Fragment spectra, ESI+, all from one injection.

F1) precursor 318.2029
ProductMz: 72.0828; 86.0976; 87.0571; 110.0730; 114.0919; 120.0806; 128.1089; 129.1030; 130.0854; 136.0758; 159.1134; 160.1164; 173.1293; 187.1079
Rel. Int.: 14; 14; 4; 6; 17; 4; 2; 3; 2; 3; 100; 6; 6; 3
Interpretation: Level 3: related to the [M+H]+ ion of ValylIsoleucine, CCC(C)C(NC(=O)C(N)C(C)C)C(=O)O, with +C3H5NO2 (+87.0320 Da). Formula C14H27N3O5, [M+H]+. The formula is firmer than the structure. Observed at 2.4 min.
Fragment ions: 173.1293 C8H17N2O2+; 159.1134 C7H15N2O2+; 86.0976 C5H12N+

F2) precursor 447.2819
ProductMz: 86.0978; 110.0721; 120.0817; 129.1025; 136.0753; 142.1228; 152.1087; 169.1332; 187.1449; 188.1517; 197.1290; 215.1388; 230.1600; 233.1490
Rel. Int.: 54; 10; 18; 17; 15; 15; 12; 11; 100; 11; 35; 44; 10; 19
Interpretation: C20H39N4O7+; most likely C20H38N4O7 as [M+H]+. No structure assigned. Observed at 2.8 min.
Fragment ions: 215.1388 C10H19N2O3+; 197.1290 C10H17N2O2+; 187.1449 C9H19N2O2+; 142.1228 C8H16NO+; 110.0721 C5H8N3+

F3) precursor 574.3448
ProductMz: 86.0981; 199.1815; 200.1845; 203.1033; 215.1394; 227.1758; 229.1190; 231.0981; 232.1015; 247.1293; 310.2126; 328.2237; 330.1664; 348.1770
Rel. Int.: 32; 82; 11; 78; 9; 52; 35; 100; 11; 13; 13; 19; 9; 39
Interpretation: C26H48N5O9+; most likely C26H47N5O9 as [M+H]+. No structure assigned. Observed at 3.1 min.
Fragment ions: 348.1770 C14H26N3O7+; 330.1664 C14H24N3O6+; 328.2237 C16H30N3O4+; 310.2126 C16H28N3O3+; 247.1293 C10H19N2O5+; 231.0981 C9H15N2O5+; 229.1190 C10H17N2O4+; 227.1758 C12H23N2O2+; 215.1394 C10H19N2O3+; 203.1033 C8H15N2O4+; 199.1815 C11H23N2O+

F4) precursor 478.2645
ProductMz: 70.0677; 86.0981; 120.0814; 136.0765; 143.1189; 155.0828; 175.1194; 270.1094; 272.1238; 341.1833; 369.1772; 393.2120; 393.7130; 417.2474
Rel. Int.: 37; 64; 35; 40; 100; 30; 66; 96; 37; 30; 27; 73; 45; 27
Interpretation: C21H37N5NaO6+; most likely C21H37N5O6 as [M+Na]+. No structure assigned. Another ion of the same compound would help confirm this. Observed at 3.1 min.
Fragment ions: 417.2474 C20H34N4NaO4+ (CH3NO2 lost); 393.2120 C17H30N4NaO5+ (C4H7NO lost); 270.1094 C11H16N3O5+; 175.1194 C6H15N4O2+; 143.1189 C7H15N2O+

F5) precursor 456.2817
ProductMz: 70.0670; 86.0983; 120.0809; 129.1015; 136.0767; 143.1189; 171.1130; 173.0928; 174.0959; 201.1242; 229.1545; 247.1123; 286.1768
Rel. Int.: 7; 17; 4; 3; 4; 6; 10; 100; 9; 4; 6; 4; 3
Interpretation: Ion formula C21H38N5O6+; adduct and structure open. Observed at 3.1 min.
Fragment ions: 247.1123 C18H15O+; 173.0928 C7H13N2O3+; 171.1130 C8H15N2O2+; 143.1189 C7H15N2O+

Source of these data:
Source: Mus musculus
Instrument: impact
Study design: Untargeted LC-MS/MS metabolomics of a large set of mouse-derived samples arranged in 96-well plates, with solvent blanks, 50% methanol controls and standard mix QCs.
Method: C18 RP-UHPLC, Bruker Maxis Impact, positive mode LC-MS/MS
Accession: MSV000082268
